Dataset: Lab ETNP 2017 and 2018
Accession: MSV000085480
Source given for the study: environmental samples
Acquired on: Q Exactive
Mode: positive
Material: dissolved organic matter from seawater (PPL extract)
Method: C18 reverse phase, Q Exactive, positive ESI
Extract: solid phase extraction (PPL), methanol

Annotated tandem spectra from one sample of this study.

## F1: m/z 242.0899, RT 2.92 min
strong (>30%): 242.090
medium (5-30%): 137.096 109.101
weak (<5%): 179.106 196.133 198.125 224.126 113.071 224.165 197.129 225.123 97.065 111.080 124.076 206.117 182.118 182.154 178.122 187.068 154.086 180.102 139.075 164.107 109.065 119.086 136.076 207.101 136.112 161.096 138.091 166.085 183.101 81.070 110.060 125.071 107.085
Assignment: Composition C11H13N3NaO2+; not identified further. Another ion of the same compound would help confirm this.

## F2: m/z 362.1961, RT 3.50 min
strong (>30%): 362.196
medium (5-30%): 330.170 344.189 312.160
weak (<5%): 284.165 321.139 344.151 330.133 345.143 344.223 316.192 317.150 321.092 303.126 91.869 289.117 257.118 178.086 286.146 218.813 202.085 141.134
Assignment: Assigned ions: 330.170 C19H24NO4+, 312.160 C19H22NO3+. Composition C20H28NO5+; not identified further.

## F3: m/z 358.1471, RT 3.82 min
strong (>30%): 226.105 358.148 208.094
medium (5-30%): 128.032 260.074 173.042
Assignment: Main product ions: 226.105 C9H17NNaO4+, 208.094 C9H15NNaO3+. Likely formula C14H25NO8 ([M+Na]+, ion C14H25NNaO8+).
Ranked candidates for C14H25NO8 [M+Na]+: CCCCCC(=O)NC(COC1OCC(O)C(O)C1O)C(=O)O (in silico), p=10% | something else, p=90%
